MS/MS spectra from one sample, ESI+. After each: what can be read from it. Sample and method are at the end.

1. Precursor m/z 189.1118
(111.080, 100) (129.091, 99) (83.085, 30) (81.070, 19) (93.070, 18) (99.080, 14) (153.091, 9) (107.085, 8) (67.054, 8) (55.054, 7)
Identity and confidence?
C9H17O4+; most likely C9H16O4 as [M+H]+. No structure assigned. Confidence 0.85. Retention 1.5 min.
Peak formulas, by exact mass: 55.054 = C4H7+ | 67.054 = C5H7+ | 81.070 = C6H9+ | 83.085 = C6H11+ | 93.070 = C7H9+ (C2H8O4 lost) | 99.080 = C6H11O+ (C3H6O3 lost) | 107.085 = C8H11+ (CH6O4 lost) | 111.080 = C7H11O+ (C2H6O3 lost) | 129.091 = C7H13O2+ (C2H4O2 lost) | 153.091 = C9H13O2+ (2 H2O lost)

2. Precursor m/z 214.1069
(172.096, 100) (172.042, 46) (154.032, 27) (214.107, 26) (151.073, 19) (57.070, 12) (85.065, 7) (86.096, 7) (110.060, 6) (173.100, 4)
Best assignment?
The ion is C10H16NO4+. Confidence 1.00. Retention 1.6 min.
Peak formulas, by exact mass: 57.070 = C4H9+ | 85.065 = C5H9O+ | 86.096 = C5H12N+ | 110.060 = C6H8NO+ | 172.096 = C8H14NO3+ (C2H2O lost) | 214.107 = C10H16NO4+ (precursor)

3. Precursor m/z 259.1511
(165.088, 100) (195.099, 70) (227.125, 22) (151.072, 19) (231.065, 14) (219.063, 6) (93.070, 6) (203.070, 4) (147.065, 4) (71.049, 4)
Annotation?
C9H19N6O3+; most likely C9H18N6O3 as [M+H]+. No structure assigned. Confidence 0.94. Retention 1.7 min.
Structure candidates for C9H18N6O3 [M+H]+, most likely first: COCNc1nc(NCOC)nc(NCOC)n1 0.45 | COCNc1nc(N)nc(N(COC)COC)n1 0.24 | something else 0.31
Peak formulas, by exact mass: 165.088 = C6H9N6+ (C3H10O3 lost) | 195.099 = C7H11N6O+ (C2H8O2 lost) | 227.125 = C8H15N6O2+ (CH4O lost)

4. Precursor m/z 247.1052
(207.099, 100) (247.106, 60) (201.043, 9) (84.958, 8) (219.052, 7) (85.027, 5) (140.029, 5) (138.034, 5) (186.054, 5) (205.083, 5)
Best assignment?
Unknown. Retention 1.8 min.

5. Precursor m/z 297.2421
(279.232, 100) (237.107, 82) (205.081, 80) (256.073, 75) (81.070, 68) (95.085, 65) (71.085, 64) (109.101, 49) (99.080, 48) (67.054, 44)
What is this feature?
The ion is C18H33O3+. Confidence 1.00. Retention 1.8 min.
Peak formulas, by exact mass: 67.054 = C5H7+ | 71.085 = C5H11+ | 81.070 = C6H9+ | 95.085 = C7H11+ | 99.080 = C6H11O+ | 109.101 = C8H13+ | 279.232 = C18H31O2+ (H2O lost)

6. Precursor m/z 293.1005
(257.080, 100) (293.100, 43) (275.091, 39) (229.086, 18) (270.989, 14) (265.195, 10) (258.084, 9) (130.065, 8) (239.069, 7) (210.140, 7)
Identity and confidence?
Formula C15H16O6, ion [M+H]+. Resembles Altenuene (COc1cc(O)c2c(c1)C1=CC(O)C(O)CC1(C)OC2=O) but not peak for peak; possibly an isomer. Belongs to Organoheterocyclic compounds > Benzopyrans. Retention 1.9 min.
Peak formulas, by exact mass: 229.086 = C14H13O3+ (CH2O2 + H2O lost) | 257.080 = C15H13O4+ (2 H2O lost) | 275.091 = C15H15O5+ (H2O lost) | 293.100 = C15H17O6+ (precursor)

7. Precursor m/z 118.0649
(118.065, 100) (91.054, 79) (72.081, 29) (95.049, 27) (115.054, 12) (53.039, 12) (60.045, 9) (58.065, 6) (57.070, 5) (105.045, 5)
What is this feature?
The ion is C8H8N+. Confidence 1.00. Retention 1.9 min.
Peak formulas, by exact mass: 53.039 = C4H5+ (C4H3N lost) | 91.054 = C7H7+ (HCN lost) | 118.065 = C8H8N+ (precursor)

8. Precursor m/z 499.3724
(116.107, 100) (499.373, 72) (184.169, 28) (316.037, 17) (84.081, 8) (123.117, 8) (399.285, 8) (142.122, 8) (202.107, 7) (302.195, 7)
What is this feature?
C27H51N2O6+; most likely C27H50N2O6 as [M+H]+. No structure assigned. Confidence 0.93. Retention 2.1 min.
Peak formulas, by exact mass: 84.081 = C5H10N+ | 116.107 = C6H14NO+ | 123.117 = C9H15+ | 142.122 = C8H16NO+ | 184.169 = C11H22NO+ | 202.107 = C9H16NO4+ | 302.195 = C15H28NO5+ | 399.285 = C21H39N2O5+ | 499.373 = C27H51N2O6+ (precursor)

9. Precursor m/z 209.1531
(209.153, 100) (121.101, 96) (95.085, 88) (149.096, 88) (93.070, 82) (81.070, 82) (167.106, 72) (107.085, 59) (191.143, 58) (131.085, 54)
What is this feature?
The ion is C13H21O2+. Confidence 1.00. Retention 2.2 min.
Peak formulas, by exact mass: 81.070 = C6H9+ | 93.070 = C7H9+ | 95.085 = C7H11+ | 107.085 = C8H11+ | 131.085 = C10H11+ (C3H10O2 lost) | 149.096 = C10H13O+ (C3H8O lost) | 167.106 = C10H15O2+ (C3H6 lost) | 191.143 = C13H19O+ (H2O lost) | 209.153 = C13H21O2+ (precursor)

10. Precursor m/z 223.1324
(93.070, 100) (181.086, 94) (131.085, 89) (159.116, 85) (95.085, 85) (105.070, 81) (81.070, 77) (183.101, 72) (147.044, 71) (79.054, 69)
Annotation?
C13H19O3+; most likely C13H18O3 as [M+H]+. No structure assigned. Confidence 0.94. Retention 2.2 min.
Peak formulas, by exact mass: 79.054 = C6H7+ | 81.070 = C6H9+ | 93.070 = C7H9+ | 95.085 = C7H11+ | 105.070 = C8H9+ | 131.085 = C10H11+ (C3H8O3 lost) | 159.116 = C12H15+ (CH2O2 + H2O lost) | 181.086 = C10H13O3+ (C3H6 lost) | 183.101 = C10H15O3+ (C3H4 lost)

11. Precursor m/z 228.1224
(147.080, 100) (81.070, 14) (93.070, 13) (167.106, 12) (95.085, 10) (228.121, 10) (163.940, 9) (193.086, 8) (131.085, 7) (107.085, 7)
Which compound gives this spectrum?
C11H18NO4+; most likely C11H14O4 as [M+NH4]+. No structure assigned. Confidence 0.90. Retention 2.3 min.
Peak formulas, by exact mass: 81.070 = C6H9+ | 93.070 = C7H9+ | 95.085 = C7H11+ | 107.085 = C8H11+ | 131.085 = C10H11+ (CH7NO4 lost) | 147.080 = C10H11O+ (CH7NO3 lost) | 167.106 = C10H15O2+ (CH3NO2 lost) | 193.086 = C11H13O3+ (H2O + NH3 lost) | 228.121 = C11H18NO4+ (precursor)

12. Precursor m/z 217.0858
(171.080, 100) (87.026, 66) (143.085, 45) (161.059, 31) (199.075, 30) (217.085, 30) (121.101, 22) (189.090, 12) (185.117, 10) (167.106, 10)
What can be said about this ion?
The ion is C13H13O3+. Confidence 1.00. Retention 2.3 min.
Peak formulas, by exact mass: 143.085 = C11H11+ (C2H2O3 lost) | 161.059 = C10H9O2+ (C3H4O lost) | 171.080 = C12H11O+ (CH2O2 lost) | 189.090 = C12H13O2+ (CO lost) | 199.075 = C13H11O2+ (H2O lost) | 217.085 = C13H13O3+ (precursor)

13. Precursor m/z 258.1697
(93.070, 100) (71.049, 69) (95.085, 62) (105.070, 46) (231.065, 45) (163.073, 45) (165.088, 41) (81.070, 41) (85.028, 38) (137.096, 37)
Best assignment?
C13H24NO4+; most likely C13H20O4 as [M+NH4]+. No structure assigned. Confidence 0.98. Retention 2.3 min.
Peak formulas, by exact mass: 71.049 = C4H7O+ | 81.070 = C6H9+ | 85.028 = C4H5O2+ | 93.070 = C7H9+ | 95.085 = C7H11+ | 105.070 = C8H9+ | 137.096 = C9H13O+

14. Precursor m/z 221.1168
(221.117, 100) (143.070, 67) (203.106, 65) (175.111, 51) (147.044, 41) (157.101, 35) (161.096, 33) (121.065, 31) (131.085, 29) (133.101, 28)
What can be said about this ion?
The ion is C13H17O3+. Confidence 0.99. Retention 2.3 min.
Peak formulas, by exact mass: 121.065 = C8H9O+ | 131.085 = C10H11+ (C3H6O3 lost) | 133.101 = C10H13+ (C3H4O3 lost) | 143.070 = C7H11O3+ (C6H6 lost) | 147.044 = C9H7O2+ (C4H10O lost) | 157.101 = C12H13+ (CH2O2 + H2O lost) | 161.096 = C11H13O+ (C2H4O2 lost) | 175.111 = C12H15O+ (CH2O2 lost) | 203.106 = C13H15O2+ (H2O lost) | 221.117 = C13H17O3+ (precursor)

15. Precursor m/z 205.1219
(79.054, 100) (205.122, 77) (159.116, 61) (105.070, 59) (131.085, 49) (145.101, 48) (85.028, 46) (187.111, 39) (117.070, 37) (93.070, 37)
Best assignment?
The ion is C13H17O2+. Confidence 1.00. Retention 2.3 min.
Peak formulas, by exact mass: 79.054 = C6H7+ | 85.028 = C4H5O2+ | 93.070 = C7H9+ | 105.070 = C8H9+ | 117.070 = C9H9+ (C4H8O2 lost) | 131.085 = C10H11+ (C3H6O2 lost) | 145.101 = C11H13+ (C2H4O2 lost) | 159.116 = C12H15+ (CH2O2 lost) | 187.111 = C13H15O+ (H2O lost) | 205.122 = C13H17O2+ (precursor)

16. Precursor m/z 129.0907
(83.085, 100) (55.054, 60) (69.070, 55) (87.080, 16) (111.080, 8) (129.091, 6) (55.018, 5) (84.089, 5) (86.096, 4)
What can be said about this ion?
The ion is C7H13O2+. Class: Lactones. Confidence 1.00. Retention 2.4 min.
Peak formulas, by exact mass: 55.018 = C3H3O+ (C4H10O lost) | 55.054 = C4H7+ (C3H6O2 lost) | 69.070 = C5H9+ (C2H4O2 lost) | 83.085 = C6H11+ (CH2O2 lost) | 87.080 = C5H11O+ (C2H2O lost) | 111.080 = C7H11O+ (H2O lost) | 129.091 = C7H13O2+ (precursor)

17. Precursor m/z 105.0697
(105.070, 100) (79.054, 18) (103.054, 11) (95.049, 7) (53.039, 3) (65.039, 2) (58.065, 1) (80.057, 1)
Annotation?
The ion is C8H9+. Confidence 1.00. Retention 2.4 min.
Peak formulas, by exact mass: 53.039 = C4H5+ (C4H4 lost) | 65.039 = C5H5+ (C3H4 lost) | 79.054 = C6H7+ (C2H2 lost) | 105.070 = C8H9+ (precursor)

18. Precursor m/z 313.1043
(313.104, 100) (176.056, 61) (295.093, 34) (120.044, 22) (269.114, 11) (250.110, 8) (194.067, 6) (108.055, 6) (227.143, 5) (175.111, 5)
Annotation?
Formula C14H12N6O3, ion [M+H]+. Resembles Pteroic acid (Nc1nc(=O)c2nc(CNc3ccc(C(=O)O)cc3)cnc2[nH]1) but not peak for peak; possibly an isomer. Class: Organoheterocyclic compounds / Pteridines and derivatives. Retention 2.4 min.
Peak formulas, by exact mass: 108.055 = C5H6N3+ | 120.044 = C7H6NO+ | 176.056 = C7H6N5O+ | 194.067 = C7H8N5O2+ | 269.114 = C13H13N6O+ (CO2 lost) | 295.093 = C14H11N6O2+ (H2O lost) | 313.104 = C14H13N6O3+ (precursor)

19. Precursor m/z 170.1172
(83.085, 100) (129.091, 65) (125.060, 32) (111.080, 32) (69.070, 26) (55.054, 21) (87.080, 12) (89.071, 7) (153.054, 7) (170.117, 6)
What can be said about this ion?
The ion is C9H16NO2+. Confidence 0.92. Retention 2.4 min.
Peak formulas, by exact mass: 55.054 = C4H7+ | 69.070 = C5H9+ | 83.085 = C6H11+ (C3H5NO2 lost) | 87.080 = C5H11O+ (C4H5NO lost) | 111.080 = C7H11O+ (C2H5NO lost) | 125.060 = C7H9O2+ (C2H7N lost) | 129.091 = C7H13O2+ (C2H3N lost) | 170.117 = C9H16NO2+ (precursor)

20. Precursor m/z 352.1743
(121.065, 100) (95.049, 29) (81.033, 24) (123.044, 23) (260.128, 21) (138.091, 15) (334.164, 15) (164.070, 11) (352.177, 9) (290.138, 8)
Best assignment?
C18H26NO6+; most likely C18H25NO6 as [M+H]+. No structure assigned. Class: Phenols. Confidence 0.92. Retention 2.4 min.
Structure candidates for C18H25NO6 [M+H]+, most likely first: CC(O)C(O)C(O)C(O)C=CC=CC(=O)NCCc1ccc(O)cc1 (in silico) 0.21 | something else 0.79
Peak formulas, by exact mass: 81.033 = C5H5O+ | 95.049 = C6H7O+ | 121.065 = C8H9O+ | 123.044 = C7H7O2+ | 138.091 = C8H12NO+ | 164.070 = C9H10NO2+ | 260.128 = C15H18NO3+ (C3H8O3 lost) | 290.138 = C16H20NO4+ (C2H6O2 lost) | 334.164 = C18H24NO5+ (H2O lost) | 352.177 = C18H26NO6+ (precursor)

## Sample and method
Sample origin: Alternaria
Instrument: Q Exactive
This injection: time: 3 weeks; material: fungal culture extract; extract: ethyl acetate; method: C18 reverse phase, positive ESI, Q Exactive
Data set: Chemical and Genetic Fungal Diversity
MassIVE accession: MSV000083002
